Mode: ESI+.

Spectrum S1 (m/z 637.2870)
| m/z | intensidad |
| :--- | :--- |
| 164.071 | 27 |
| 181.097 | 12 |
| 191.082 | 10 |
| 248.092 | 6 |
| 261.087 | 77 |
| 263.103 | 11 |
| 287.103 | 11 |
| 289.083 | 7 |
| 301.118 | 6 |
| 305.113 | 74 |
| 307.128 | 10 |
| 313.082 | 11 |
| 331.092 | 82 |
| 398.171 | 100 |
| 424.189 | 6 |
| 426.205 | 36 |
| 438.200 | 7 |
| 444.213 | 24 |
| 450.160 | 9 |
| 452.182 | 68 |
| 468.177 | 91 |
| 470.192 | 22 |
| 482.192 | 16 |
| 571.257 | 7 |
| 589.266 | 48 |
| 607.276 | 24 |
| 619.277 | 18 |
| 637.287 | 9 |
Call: Level 4: C36H39F3N2O5 | [M+H]+. Eluted at 5.0 min.
Annotated peaks: 164.071 C9H10NO2+; 181.097 C9H13N2O2+; 398.171 C27H22F2N+; 452.182 C27H25F3NO2+; 468.177 C27H25F3NO3+; 482.192 C28H27F3NO3+; 571.257 C35H34F3N2O2+; 589.266 C35H36F3N2O3+; 607.276 C35H38F3N2O4+; 619.277 C36H38F3N2O4+; 637.287 C36H40F3N2O5+ precursor

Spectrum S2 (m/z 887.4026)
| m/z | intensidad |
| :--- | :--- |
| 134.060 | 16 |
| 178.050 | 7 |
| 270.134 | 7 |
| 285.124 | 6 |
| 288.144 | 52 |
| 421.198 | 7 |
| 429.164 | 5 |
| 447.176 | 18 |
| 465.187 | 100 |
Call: Unassigned. Eluted at 5.0 min.

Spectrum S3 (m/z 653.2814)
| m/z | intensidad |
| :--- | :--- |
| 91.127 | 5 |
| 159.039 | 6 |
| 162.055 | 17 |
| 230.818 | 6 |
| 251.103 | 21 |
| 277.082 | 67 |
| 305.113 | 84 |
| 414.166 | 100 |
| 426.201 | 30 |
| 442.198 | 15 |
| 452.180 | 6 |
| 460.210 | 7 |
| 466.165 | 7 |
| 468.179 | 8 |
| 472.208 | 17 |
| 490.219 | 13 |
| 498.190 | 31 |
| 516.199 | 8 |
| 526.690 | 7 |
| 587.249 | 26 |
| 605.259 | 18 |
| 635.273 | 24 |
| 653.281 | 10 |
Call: Ion C36H40F3N2O6+; neutral C36H39F3N2O6, RDBE 17; structure open. Eluted at 5.1 min.
Annotated peaks: 159.039 C5H7N2O4+; 162.055 C9H8NO2+; 251.103 C12H15N2O4+; 605.259 C35H37F2NO6+•; 635.273 C36H38F3N2O5+; 653.281 C36H40F3N2O6+ precursor

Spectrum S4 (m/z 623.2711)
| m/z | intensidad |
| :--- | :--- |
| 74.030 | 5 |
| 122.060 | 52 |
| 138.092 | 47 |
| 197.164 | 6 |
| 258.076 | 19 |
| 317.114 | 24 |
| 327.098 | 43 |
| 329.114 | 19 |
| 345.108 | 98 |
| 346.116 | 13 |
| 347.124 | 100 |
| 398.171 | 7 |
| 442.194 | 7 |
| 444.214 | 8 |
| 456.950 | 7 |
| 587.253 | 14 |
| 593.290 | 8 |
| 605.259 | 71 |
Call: Likely formula C32H38N4O9 ([M+H]+, ion C32H39N4O9+). Estimated probability 0.98. Eluted at 5.1 min.
Annotated peaks: 122.060 C7H8NO+; 138.092 C8H12NO+; 197.164 C11H21N2O+; 258.076 C14H12NO4+; 317.114 C16H17N2O5+; 327.098 C17H15N2O5+; 329.114 C17H17N2O5+; 345.108 C17H17N2O6+; 346.116 C17H18N2O6+•; 347.124 C17H19N2O6+; 398.171 C21H24N3O5+; 444.214 C23H30N3O6+; 587.253 C32H35N4O7+; 605.259 C32H37N4O8+

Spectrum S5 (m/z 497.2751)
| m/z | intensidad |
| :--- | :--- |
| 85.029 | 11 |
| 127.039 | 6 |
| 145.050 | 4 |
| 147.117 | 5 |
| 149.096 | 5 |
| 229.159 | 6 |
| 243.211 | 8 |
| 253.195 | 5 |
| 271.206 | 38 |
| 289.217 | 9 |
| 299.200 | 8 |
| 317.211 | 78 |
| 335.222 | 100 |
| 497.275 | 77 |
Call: Best ion formula, uncertain: C26H41O9+. Class: Prenol lipids. Estimated probability 0.82. Eluted at 5.5 min.
Annotated peaks: 85.029 C4H5O2+; 127.039 C6H7O3+; 145.050 C6H9O4+; 147.117 C11H15+; 149.096 C10H13O+; 229.159 C16H21O+; 243.211 C18H27+; 253.195 C19H25+; 271.206 C19H27O+; 289.217 C19H29O2+; 299.200 C20H27O2+; 317.211 C20H29O3+; 335.222 C20H31O4+; 497.275 C26H41O9+ precursor

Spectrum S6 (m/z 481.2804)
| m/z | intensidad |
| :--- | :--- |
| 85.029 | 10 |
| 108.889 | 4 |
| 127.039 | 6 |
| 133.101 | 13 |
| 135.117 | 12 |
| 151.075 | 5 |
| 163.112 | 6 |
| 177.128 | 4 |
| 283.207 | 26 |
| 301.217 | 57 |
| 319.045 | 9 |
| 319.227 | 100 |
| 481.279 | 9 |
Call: The ion is C26H41O8+. Estimated probability 0.94. Eluted at 5.6 min.
Annotated peaks: 85.029 C4H5O2+; 127.039 C6H7O3+; 133.101 C10H13+; 135.117 C10H15+; 151.075 C9H11O2+; 163.112 C11H15O+; 177.128 C12H17O+; 283.207 C20H27O+; 301.217 C20H29O2+; 319.227 C20H31O3+; 481.279 C26H41O8+ precursor

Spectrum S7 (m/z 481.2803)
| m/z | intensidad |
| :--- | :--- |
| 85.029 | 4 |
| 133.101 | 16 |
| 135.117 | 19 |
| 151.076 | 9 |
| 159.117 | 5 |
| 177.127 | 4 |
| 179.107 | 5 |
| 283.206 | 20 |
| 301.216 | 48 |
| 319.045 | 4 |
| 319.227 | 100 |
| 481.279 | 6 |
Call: The ion is C26H41O8+. Estimated probability 0.94. Eluted at 5.6 min.
Annotated peaks: 85.029 C4H5O2+; 133.101 C10H13+; 135.117 C10H15+; 151.076 C9H11O2+; 159.117 C12H15+; 177.127 C12H17O+; 179.107 C11H15O2+; 283.206 C20H27O+; 301.216 C20H29O2+; 319.227 C20H31O3+; 481.279 C26H41O8+ precursor

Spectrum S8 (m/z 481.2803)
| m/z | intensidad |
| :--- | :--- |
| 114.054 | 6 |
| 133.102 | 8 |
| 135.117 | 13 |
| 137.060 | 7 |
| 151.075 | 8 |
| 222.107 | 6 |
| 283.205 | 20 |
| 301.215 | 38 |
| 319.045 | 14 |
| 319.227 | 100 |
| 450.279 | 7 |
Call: The ion is C26H41O8+. Estimated probability 0.94. Eluted at 5.6 min.
Annotated peaks: 133.102 C10H13+; 135.117 C10H15+; 137.060 C8H9O2+; 151.075 C9H11O2+; 283.205 C20H27O+; 301.215 C20H29O2+; 319.227 C20H31O3+

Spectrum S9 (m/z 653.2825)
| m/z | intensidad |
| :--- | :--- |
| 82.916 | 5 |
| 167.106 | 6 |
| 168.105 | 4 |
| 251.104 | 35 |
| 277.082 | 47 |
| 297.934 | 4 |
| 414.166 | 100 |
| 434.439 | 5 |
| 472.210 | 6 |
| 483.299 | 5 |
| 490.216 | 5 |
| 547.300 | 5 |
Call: Unknown. Eluted at 5.7 min.

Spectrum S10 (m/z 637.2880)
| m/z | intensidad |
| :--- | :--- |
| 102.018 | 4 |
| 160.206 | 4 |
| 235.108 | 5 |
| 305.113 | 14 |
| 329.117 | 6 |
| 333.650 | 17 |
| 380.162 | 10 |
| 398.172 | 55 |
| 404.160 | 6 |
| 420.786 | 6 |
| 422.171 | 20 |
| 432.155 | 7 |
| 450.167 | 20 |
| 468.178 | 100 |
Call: Unassigned. Eluted at 5.9 min.

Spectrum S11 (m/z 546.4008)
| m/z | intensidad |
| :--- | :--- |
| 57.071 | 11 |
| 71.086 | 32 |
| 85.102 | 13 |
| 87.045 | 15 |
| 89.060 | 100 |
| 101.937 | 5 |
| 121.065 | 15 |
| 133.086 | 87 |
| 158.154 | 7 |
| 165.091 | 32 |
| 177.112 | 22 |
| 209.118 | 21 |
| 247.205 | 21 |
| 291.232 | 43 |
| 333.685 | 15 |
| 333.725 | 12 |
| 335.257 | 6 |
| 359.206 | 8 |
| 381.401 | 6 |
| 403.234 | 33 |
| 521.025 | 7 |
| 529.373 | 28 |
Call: The ion is C29H56NO8+. Estimated probability 1.00. Eluted at 7.3 min.
Annotated peaks: 57.071 C4H9+; 71.086 C5H11+; 85.102 C6H13+; 87.045 C4H7O2+; 121.065 C8H9O+; 158.154 C9H20NO+; 165.091 C10H13O2+; 209.118 C12H17O3+; 247.205 C17H27O+; 291.232 C19H31O2+; 359.206 C18H31O7+; 403.234 C20H35O8+; 529.373 C29H53O8+

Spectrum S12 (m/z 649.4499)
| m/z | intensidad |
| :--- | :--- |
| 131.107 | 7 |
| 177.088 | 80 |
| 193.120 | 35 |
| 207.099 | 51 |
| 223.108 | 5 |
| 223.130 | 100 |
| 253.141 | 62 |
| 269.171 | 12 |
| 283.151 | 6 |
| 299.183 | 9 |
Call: No confident match or formula. Eluted at 7.4 min.

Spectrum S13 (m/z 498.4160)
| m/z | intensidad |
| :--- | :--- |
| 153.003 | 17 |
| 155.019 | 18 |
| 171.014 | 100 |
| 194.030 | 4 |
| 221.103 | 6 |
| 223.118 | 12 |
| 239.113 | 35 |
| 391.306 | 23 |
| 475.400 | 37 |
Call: Unassigned. Eluted at 7.6 min.

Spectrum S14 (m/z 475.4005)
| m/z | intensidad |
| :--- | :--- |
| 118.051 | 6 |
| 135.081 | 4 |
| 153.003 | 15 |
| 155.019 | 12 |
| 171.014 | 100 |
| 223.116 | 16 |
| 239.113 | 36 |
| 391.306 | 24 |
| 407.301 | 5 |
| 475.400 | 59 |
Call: No confident match or formula. Eluted at 7.6 min.

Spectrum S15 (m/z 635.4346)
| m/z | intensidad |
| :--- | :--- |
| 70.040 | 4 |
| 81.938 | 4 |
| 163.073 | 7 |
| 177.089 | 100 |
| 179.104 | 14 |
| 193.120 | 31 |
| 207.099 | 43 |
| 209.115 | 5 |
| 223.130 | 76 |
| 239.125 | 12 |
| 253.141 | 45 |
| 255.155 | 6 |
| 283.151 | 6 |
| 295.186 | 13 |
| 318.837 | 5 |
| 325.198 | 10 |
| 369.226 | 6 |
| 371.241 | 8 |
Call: Not annotated. Eluted at 7.8 min.

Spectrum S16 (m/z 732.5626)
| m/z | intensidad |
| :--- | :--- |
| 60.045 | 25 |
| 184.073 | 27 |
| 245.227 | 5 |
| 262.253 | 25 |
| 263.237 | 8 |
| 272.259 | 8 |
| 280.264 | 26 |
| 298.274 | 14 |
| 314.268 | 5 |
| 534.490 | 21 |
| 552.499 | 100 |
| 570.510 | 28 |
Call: Likely formula C40H77NO10 ([M+H]+, ion C40H78NO10+). Class: Sphingolipids. Estimated probability 0.98. Eluted at 7.8 min.
Annotated peaks: 60.045 C2H6NO+; 184.073 C9H12O4+•; 245.227 C18H29+; 262.253 C18H32N+; 263.237 C18H31O+; 272.259 C16H34NO2+; 280.264 C18H34NO+; 298.274 C18H36NO2+; 314.268 C18H36NO3+; 534.490 C34H64NO3+; 552.499 C34H66NO4+; 570.510 C34H68NO5+

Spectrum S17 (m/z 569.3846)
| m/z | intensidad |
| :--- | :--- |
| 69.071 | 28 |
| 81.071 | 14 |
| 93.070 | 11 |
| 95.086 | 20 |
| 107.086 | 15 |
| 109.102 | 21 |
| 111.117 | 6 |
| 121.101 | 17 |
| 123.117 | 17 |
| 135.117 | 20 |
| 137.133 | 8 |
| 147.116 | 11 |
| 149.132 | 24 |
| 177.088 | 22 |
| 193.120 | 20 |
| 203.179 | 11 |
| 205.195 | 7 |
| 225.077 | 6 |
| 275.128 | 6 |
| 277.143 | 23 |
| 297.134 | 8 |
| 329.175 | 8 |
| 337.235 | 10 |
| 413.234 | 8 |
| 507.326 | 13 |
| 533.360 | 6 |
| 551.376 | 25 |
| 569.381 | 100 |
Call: Likely formula C35H52O6 ([M+H]+, ion C35H53O6+). Estimated probability 0.92. Eluted at 7.9 min.
Annotated peaks: 69.071 C5H9+; 81.071 C6H9+; 93.070 C7H9+; 95.086 C7H11+; 107.086 C8H11+; 109.102 C8H13+; 111.117 C8H15+; 121.101 C9H13+; 123.117 C9H15+; 135.117 C10H15+; 137.133 C10H17+; 147.116 C11H15+; 149.132 C11H17+; 203.179 C15H23+; 205.195 C15H25+; 225.077 C11H13O5+; 275.128 C16H19O4+; 277.143 C16H21O4+; 297.134 C15H21O6+; 329.175 C20H25O4+; 413.234 C25H33O5+; 533.360 C35H49O4+; 551.376 C35H51O5+; 569.381 C35H53O6+ precursor

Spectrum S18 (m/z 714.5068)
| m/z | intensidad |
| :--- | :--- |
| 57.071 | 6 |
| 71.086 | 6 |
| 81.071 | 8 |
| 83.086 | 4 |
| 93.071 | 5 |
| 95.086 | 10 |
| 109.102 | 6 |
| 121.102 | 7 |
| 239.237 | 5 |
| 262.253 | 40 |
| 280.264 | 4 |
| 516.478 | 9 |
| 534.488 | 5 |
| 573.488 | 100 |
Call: Level 3: PE 34:3 | C39H72NO8P | [M+H]+. Only the total of carbons and double bonds is known. Eluted at 7.9 min.
Annotated peaks: 57.071 C4H9+; 71.086 C5H11+; 81.071 C6H9+; 83.086 C6H11+; 93.071 C7H9+; 95.086 C7H11+; 109.102 C8H13+; 121.102 C9H13+; 239.237 C16H31O+; 262.253 C18H32N+; 280.264 C18H34NO+; 516.478 C34H62NO2+; 534.488 C34H64NO3+; 573.488 C37H65O4+

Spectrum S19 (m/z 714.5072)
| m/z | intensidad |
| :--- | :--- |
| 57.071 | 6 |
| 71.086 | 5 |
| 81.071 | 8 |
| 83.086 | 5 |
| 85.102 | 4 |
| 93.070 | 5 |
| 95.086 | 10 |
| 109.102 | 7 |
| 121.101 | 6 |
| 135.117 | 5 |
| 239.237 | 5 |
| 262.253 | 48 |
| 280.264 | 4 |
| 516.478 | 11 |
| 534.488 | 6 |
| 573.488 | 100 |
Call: phosphatidylethanolamine; PE 34:3; C39H72NO8P; [M+H]+. Only the total of carbons and double bonds is known. Eluted at 8.0 min.
Annotated peaks: 57.071 C4H9+; 71.086 C5H11+; 81.071 C6H9+; 83.086 C6H11+; 85.102 C6H13+; 93.070 C7H9+; 95.086 C7H11+; 109.102 C8H13+; 121.101 C9H13+; 135.117 C10H15+; 239.237 C16H31O+; 262.253 C18H32N+; 280.264 C18H34NO+; 516.478 C34H62NO2+; 534.488 C34H64NO3+; 573.488 C37H65O4+

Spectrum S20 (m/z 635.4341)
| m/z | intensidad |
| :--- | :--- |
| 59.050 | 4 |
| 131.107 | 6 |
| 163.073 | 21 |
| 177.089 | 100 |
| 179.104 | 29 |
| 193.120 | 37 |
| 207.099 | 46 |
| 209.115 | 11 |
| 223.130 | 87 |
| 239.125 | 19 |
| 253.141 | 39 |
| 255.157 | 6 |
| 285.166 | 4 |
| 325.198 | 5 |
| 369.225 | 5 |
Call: Unassigned. Eluted at 8.0 min.

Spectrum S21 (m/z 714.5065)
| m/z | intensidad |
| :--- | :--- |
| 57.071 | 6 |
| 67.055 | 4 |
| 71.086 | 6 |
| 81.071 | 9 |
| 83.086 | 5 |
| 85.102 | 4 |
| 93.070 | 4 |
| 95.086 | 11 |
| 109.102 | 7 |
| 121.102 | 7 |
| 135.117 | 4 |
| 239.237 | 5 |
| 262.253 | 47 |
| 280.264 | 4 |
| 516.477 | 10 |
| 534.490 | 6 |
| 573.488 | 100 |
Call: Lipid: PE 34:3 (C39H72NO8P, [M+H]+). Only the total of carbons and double bonds is known. Eluted at 8.0 min.
Annotated peaks: 57.071 C4H9+; 67.055 C5H7+; 71.086 C5H11+; 81.071 C6H9+; 83.086 C6H11+; 85.102 C6H13+; 93.070 C7H9+; 95.086 C7H11+; 109.102 C8H13+; 121.102 C9H13+; 135.117 C10H15+; 239.237 C16H31O+; 262.253 C18H32N+; 280.264 C18H34NO+; 516.477 C34H62NO2+; 534.490 C34H64NO3+; 573.488 C37H65O4+

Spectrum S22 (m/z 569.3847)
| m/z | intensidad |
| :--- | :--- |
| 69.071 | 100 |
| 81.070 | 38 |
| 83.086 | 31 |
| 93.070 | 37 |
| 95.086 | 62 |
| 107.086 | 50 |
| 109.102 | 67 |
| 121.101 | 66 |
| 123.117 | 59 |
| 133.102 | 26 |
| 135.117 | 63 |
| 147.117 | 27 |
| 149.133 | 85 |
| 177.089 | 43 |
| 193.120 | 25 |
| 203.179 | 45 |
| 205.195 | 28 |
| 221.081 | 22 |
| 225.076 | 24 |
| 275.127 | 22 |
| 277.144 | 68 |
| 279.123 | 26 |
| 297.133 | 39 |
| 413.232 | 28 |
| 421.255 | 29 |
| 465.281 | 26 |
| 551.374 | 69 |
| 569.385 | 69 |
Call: Likely formula C35H52O6 ([M+H]+, ion C35H53O6+). Estimated probability 0.94. Eluted at 8.0 min.
Annotated peaks: 69.071 C5H9+; 81.070 C6H9+; 83.086 C6H11+; 93.070 C7H9+; 95.086 C7H11+; 107.086 C8H11+; 109.102 C8H13+; 121.101 C9H13+; 123.117 C9H15+; 133.102 C10H13+; 135.117 C10H15+; 147.117 C11H15+; 149.133 C11H17+; 203.179 C15H23+; 205.195 C15H25+; 221.081 C12H13O4+; 225.076 C11H13O5+; 275.127 C16H19O4+; 277.144 C16H21O4+; 279.123 C15H19O5+; 297.133 C15H21O6+; 413.232 C25H33O5+; 551.374 C35H51O5+; 569.385 C35H53O6+ precursor

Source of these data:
Source: Juniperus horizontalis
MS platform: Orbitrap Fusion
Material: stem
Setting: botanical garden, adult live plants
Data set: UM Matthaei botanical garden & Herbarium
